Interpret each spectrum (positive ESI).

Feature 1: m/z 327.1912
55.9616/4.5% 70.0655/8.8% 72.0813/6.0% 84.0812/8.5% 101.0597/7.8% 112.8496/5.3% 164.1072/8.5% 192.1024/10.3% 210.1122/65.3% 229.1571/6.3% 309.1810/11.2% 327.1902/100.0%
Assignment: Best ion formula, uncertain: C16H27N2O5+. Another ion of the same compound would help confirm this. Estimated probability 0.66. Retention time: 2.3 min.
Assigned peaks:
70.0655 C4H8N+
72.0813 C4H10N+
84.0812 C5H10N+
101.0597 C5H9O2+
164.1072 C10H14NO+
192.1024 C11H14NO2+
210.1122 C11H16NO3+
309.1810 C16H25N2O4+ (loss of H2O)
327.1902 C16H27N2O5+ precursor

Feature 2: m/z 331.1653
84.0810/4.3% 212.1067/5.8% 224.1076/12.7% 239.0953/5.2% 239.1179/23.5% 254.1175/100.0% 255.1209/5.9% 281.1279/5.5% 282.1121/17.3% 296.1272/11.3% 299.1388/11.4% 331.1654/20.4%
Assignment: Best ion formula, uncertain: C18H23N2O4+. Estimated probability 0.62. Retention time: 2.4 min.
Assigned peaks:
84.0810 C5H10N+
212.1067 C14H14NO+
224.1076 C15H14NO+
239.1179 C15H15N2O+ (loss of C3H8O3)
254.1175 C16H16NO2+ (loss of C2H7NO2)
281.1279 C17H17N2O2+ (loss of CH6O2)
282.1121 C17H16NO3+ (loss of CH7NO)
296.1272 C18H18NO3+ (loss of H2O + NH3)
299.1388 C17H19N2O3+ (loss of CH4O)
331.1654 C18H23N2O4+ precursor

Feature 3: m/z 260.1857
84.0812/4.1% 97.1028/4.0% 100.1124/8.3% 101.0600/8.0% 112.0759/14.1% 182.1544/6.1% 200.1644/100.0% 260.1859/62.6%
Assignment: The ion is C13H26NO4+. Estimated probability 0.99. Retention time: 2.8 min.
Assigned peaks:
84.0812 C5H10N+
100.1124 C6H14N+
101.0600 C5H9O2+
112.0759 C6H10NO+
182.1544 C11H20NO+ (loss of C2H6O3)
200.1644 C11H22NO2+ (loss of C2H4O2)
260.1859 C13H26NO4+ precursor

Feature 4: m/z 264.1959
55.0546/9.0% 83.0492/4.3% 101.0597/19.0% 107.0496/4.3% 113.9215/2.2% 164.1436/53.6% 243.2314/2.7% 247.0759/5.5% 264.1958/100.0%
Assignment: The ion is C16H26NO2+. Estimated probability 0.99. Retention time: 3.2 min.
Assigned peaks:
55.0546 C4H7+
83.0492 C5H7O+
101.0597 C5H9O2+
107.0496 C7H7O+
164.1436 C11H18N+
264.1958 C16H26NO2+ precursor

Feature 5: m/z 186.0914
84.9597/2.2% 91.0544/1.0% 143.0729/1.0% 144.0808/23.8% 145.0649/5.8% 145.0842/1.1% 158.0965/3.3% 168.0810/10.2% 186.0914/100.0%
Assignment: C12H12NO+; most likely C12H11NO as [M+H]+. No structure assigned. Estimated probability 0.86. Retention time: 3.3 min.
Possible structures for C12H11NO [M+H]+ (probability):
N-acetyl-2-naphthylamine, CC(=O)Nc1ccc2ccccc2c1 (0.06)
N-naphthalen-1-ylacetamide, CC(=O)Nc1cccc2ccccc12 (0.05)
other (0.89)
Assigned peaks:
91.0544 C7H7+ (loss of C5H5NO)
144.0808 C10H10N+ (loss of C2H2O)
145.0649 C10H9O+ (loss of C2H3N)
158.0965 C11H12N+ (loss of CO)
168.0810 C12H10N+ (loss of H2O)
186.0914 C12H12NO+ precursor

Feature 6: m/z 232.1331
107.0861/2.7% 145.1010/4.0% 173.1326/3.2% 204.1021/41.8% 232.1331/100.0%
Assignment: The ion is C14H18NO2+. Estimated probability 0.99. Retention time: 4.5 min.
Assigned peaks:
107.0861 C8H11+
145.1010 C11H13+ (loss of C3H5NO2)
173.1326 C13H17+ (loss of CHNO2)
204.1021 C12H14NO2+ (loss of C2H4)
232.1331 C14H18NO2+ precursor

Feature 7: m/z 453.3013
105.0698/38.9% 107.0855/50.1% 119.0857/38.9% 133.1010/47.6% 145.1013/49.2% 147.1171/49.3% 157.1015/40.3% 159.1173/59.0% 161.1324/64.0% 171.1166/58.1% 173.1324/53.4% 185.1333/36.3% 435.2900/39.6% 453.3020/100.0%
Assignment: The ion is C29H41O4+. Estimated probability 0.92. Retention time: 4.5 min.
Assigned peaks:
105.0698 C8H9+
107.0855 C8H11+
119.0857 C9H11+
133.1010 C10H13+
145.1013 C11H13+
147.1171 C11H15+
157.1015 C12H13+
159.1173 C12H15+
161.1324 C12H17+
171.1166 C13H15+
173.1324 C13H17+
185.1333 C14H17+
435.2900 C29H39O3+ (loss of H2O)
453.3020 C29H41O4+ precursor

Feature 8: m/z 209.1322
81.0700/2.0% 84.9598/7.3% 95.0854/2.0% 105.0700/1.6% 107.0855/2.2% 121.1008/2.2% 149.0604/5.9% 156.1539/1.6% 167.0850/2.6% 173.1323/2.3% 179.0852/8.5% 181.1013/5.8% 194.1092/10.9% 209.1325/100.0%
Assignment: The ion is C16H17+. Estimated probability 0.93. Retention time: 4.6 min.
Assigned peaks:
81.0700 C6H9+
95.0854 C7H11+
105.0700 C8H9+
107.0855 C8H11+
121.1008 C9H13+ (loss of C7H4)
167.0850 C13H11+ (loss of C3H6)
179.0852 C14H11+ (loss of C2H6)
181.1013 C14H13+ (loss of C2H4)
194.1092 C15H14+•
209.1325 C16H17+ precursor

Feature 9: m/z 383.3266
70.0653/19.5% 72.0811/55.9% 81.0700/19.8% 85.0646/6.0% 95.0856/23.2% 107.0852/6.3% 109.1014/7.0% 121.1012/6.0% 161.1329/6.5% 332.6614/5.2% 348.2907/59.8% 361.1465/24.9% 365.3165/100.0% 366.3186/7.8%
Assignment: C22H43N2O3+; most likely C22H42N2O3 as [M+H]+. No structure assigned. Estimated probability 0.95. Retention time: 4.7 min.
Assigned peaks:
70.0653 C4H8N+
72.0811 C4H10N+
81.0700 C6H9+
85.0646 C5H9O+
95.0856 C7H11+
107.0852 C8H11+
109.1014 C8H13+
121.1012 C9H13+
161.1329 C12H17+
348.2907 C22H38NO2+ (loss of H2O + NH3)
365.3165 C22H41N2O2+ (loss of H2O)

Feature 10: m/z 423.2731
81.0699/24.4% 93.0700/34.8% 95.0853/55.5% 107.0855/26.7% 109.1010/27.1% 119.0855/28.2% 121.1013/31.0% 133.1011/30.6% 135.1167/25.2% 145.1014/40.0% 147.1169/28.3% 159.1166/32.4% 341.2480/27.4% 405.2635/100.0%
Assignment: The ion is C24H39O6+. Estimated probability 0.97. Retention time: 4.9 min.
Assigned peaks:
81.0699 C6H9+
93.0700 C7H9+
95.0853 C7H11+
107.0855 C8H11+
109.1010 C8H13+
119.0855 C9H11+
121.1013 C9H13+
133.1011 C10H13+
135.1167 C10H15+
145.1014 C11H13+
147.1169 C11H15+
159.1166 C12H15+
341.2480 C23H33O2+ (loss of CH6O4)
405.2635 C24H37O5+ (loss of H2O)

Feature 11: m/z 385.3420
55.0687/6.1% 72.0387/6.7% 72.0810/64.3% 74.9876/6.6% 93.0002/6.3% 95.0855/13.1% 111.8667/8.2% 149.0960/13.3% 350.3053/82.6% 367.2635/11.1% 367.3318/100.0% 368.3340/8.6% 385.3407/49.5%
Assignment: C22H45N2O3+; most likely C22H44N2O3 as [M+H]+. No structure assigned. Estimated probability 0.93. Retention time: 5.0 min.
Assigned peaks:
72.0810 C4H10N+
95.0855 C7H11+
149.0960 C10H13O+
350.3053 C22H40NO2+ (loss of H2O + NH3)
367.3318 C22H43N2O2+ (loss of H2O)
385.3407 C22H45N2O3+ precursor

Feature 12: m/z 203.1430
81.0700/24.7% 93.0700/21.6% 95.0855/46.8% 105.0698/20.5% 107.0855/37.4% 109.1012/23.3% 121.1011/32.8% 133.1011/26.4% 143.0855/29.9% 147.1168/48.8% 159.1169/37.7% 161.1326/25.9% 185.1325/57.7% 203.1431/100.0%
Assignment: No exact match. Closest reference: 5-hydroxyculmorin, CC1(C)C(O)CCC2(C)C3C(O)CC2(C)C(O)C31 ([M+H-2H2O]+ 219.1743), shifted by -16.0313 (-CH4). Ion formula C14H19O+. The formula is firmer than the structure. Retention time: 5.1 min.
Assigned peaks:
81.0700 C6H9+
93.0700 C7H9+
95.0855 C7H11+
105.0698 C8H9+ (loss of C6H10O)
107.0855 C8H11+ (loss of C6H8O)
109.1012 C8H13+ (loss of C6H6O)
121.1011 C9H13+ (loss of C5H6O)
133.1011 C10H13+ (loss of C4H6O)
143.0855 C11H11+ (loss of C3H8O)
147.1168 C11H15+ (loss of C3H4O)
159.1169 C12H15+ (loss of C2H4O)
161.1326 C12H17+ (loss of C2H2O)
185.1325 C14H17+ (loss of H2O)
203.1431 C14H19O+ precursor

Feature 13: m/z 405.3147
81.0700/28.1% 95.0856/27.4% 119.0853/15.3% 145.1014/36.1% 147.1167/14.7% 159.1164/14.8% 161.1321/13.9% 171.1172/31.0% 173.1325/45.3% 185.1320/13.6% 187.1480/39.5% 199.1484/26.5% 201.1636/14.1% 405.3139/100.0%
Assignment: The ion is C29H41O+. Estimated probability 0.93. Retention time: 5.3 min.
Assigned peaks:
81.0700 C6H9+
95.0856 C7H11+
119.0853 C9H11+
145.1014 C11H13+
147.1167 C11H15+
159.1164 C12H15+
161.1321 C12H17+
171.1172 C13H15+
173.1325 C13H17+
185.1320 C14H17+
187.1480 C14H19+
199.1484 C15H19+
201.1636 C15H21+
405.3139 C29H41O+ precursor

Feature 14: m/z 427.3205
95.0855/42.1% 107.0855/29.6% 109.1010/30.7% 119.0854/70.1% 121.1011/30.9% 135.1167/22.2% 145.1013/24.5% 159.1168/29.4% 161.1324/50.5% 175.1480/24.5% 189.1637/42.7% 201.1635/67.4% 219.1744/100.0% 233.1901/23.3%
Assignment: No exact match. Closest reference: Obeticholic acid, CCC1C(O)C2C3CCC(C(C)CCC(=O)O)C3(C)CCC2C2(C)CCC(O)CC12 ([M+H-2H2O]+ 385.3101), shifted by +42.0106 (+C2H2O). That gives C28H43O3+. The formula is firmer than the structure. Retention time: 5.9 min.
Assigned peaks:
95.0855 C7H11+
107.0855 C8H11+
109.1010 C8H13+
119.0854 C9H11+
121.1011 C9H13+
135.1167 C10H15+
145.1013 C11H13+
159.1168 C12H15+
161.1324 C12H17+
175.1480 C13H19+
189.1637 C14H21+
201.1635 C15H21+
219.1744 C15H23O+
233.1901 C16H25O+

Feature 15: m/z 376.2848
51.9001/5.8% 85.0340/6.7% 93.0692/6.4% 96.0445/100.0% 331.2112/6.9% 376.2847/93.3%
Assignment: The ion is C23H38NO3+. Estimated probability 0.91. Retention time: 5.9 min.
Possible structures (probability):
C=C1CC(CC2CCC(C3CCCCC3)CC2)N(C(=O)OC(C)(C)C)C1=O as [M+H]+ (0.25)
Pregnenolone acetate, CC(=O)OC1CCC2(C)C(=CCC3C2CCC2(C)C(C(C)=O)CCC32)C1 as [M+NH4]+ (0.04)
other (0.71)
Assigned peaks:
93.0692 C7H9+
96.0445 C5H6NO+
376.2847 C23H38NO3+ precursor

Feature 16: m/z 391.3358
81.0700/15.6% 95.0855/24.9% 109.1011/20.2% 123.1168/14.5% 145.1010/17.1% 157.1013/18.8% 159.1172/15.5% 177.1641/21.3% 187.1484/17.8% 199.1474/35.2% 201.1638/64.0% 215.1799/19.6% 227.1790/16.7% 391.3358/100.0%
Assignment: The ion is C29H43+. Another ion of the same compound would help confirm this. Estimated probability 0.96. Retention time: 8.0 min.
Assigned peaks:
81.0700 C6H9+
95.0855 C7H11+
109.1011 C8H13+
123.1168 C9H15+
145.1010 C11H13+
157.1013 C12H13+
159.1172 C12H15+
177.1641 C13H21+
187.1484 C14H19+
199.1474 C15H19+
201.1638 C15H21+
215.1799 C16H23+
227.1790 C17H23+
391.3358 C29H43+ precursor

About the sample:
Source: Rattus
Instrument: Q Exactive
Study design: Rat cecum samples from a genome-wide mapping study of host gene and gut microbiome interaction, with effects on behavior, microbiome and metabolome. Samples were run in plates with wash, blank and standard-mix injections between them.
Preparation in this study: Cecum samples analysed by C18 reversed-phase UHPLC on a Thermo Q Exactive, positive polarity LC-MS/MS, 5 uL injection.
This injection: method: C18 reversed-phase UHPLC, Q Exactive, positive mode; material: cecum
Project: SEED - Rat Cecum
